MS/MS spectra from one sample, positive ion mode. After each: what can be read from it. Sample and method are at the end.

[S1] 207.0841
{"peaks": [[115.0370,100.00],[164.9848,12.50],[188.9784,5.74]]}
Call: Ion formula C6H16NaO6+; adduct and structure open. Class: Organooxygen compounds. Confidence 0.99. RT = 0.2 min.
Peak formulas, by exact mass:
  115.0370 C3H8NaO3+ (loss of C3H8O3)

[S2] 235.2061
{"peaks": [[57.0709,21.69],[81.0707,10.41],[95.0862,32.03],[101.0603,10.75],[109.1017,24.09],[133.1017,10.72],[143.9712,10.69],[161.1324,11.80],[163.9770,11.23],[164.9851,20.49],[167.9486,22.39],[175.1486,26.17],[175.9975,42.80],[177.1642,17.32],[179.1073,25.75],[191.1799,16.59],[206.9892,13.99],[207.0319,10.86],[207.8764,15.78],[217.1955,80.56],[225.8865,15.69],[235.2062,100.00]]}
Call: Ion formula C16H27O+; adduct and structure open. Confidence 0.99. RT = 1.9 min.
Peak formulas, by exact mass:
  57.0709 C4H9+
  81.0707 C6H9+
  95.0862 C7H11+
  109.1017 C8H13+
  133.1017 C10H13+
  161.1324 C12H17+ (loss of C4H10O)
  175.1486 C13H19+ (loss of C3H8O)
  177.1642 C13H21+ (loss of C3H6O)
  191.1799 C14H23+ (loss of C2H4O)
  217.1955 C16H25+ (loss of H2O)
  235.2062 C16H27O+ (precursor)

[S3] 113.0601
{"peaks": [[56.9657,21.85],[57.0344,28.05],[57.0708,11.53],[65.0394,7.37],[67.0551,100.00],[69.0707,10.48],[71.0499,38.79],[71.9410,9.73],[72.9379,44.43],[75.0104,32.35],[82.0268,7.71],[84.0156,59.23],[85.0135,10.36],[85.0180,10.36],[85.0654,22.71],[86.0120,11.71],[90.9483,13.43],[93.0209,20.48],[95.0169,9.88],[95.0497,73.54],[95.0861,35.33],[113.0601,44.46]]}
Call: Ion C6H9O2+, likely [M+H]+ of C6H8O2; structure open. Confidence 0.91. RT = 0.2 min.
Peak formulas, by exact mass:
  57.0344 C3H5O+ (loss of C3H4O)
  57.0708 C4H9+ (loss of C2O2)
  65.0394 C5H5+ (loss of CH4O2)
  67.0551 C5H7+ (loss of CH2O2)
  69.0707 C5H9+ (loss of CO2)
  71.0499 C4H7O+ (loss of C2H2O)
  85.0654 C5H9O+ (loss of CO)
  95.0497 C6H7O+ (loss of H2O)
  113.0601 C6H9O2+ (precursor)

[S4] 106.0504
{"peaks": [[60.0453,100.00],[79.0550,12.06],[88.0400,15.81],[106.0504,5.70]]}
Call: Ion formula C3H8NO3+; adduct and structure open. Class: Carboxylic acids and derivatives. Possibly formed in the source. Confidence 1.00. RT = 0.2 min.
Peak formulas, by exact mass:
  60.0453 C2H6NO+ (loss of CH2O2)
  88.0400 C3H6NO2+ (loss of H2O)
  106.0504 C3H8NO3+ (precursor)

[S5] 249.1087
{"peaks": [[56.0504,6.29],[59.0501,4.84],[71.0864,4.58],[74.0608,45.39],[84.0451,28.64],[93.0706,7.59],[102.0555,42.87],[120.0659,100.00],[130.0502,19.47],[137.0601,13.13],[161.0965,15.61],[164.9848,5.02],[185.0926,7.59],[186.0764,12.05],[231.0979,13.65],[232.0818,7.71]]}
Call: Ion C9H17N2O6+, likely [M+H]+ of C9H16N2O6; structure open. Class: Carboxylic acids and derivatives. Confidence 1.00. RT = 0.8 min.
Peak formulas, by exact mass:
  56.0504 C3H6N+
  59.0501 C3H7O+
  71.0864 C5H11+
  74.0608 C3H8NO+
  84.0451 C4H6NO+
  93.0706 C7H9+
  102.0555 C4H8NO2+
  120.0659 C4H10NO3+
  130.0502 C5H8NO3+
  137.0601 C8H9O2+
  185.0926 C8H13N2O3+ (loss of CH2O2 + H2O)
  186.0764 C8H12NO4+ (loss of CH5NO2)
  231.0979 C9H15N2O5+ (loss of H2O)
  232.0818 C9H14NO6+ (loss of NH3)
Ranked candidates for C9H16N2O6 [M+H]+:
  0.43 gamma-glutamylthreonine, CC(O)C(NC(=O)CCC(N)C(=O)O)C(=O)O
  0.57 other

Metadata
Organism: Mus musculus
Mass spectrometer: Q-Exactive
Study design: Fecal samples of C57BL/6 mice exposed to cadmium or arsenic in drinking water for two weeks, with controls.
Material: feces
Medium: drinking water
Time: 2 weeks exposure
Method: nanoLC Q-Exactive positive DDA
Strain: C57BL/6
Study: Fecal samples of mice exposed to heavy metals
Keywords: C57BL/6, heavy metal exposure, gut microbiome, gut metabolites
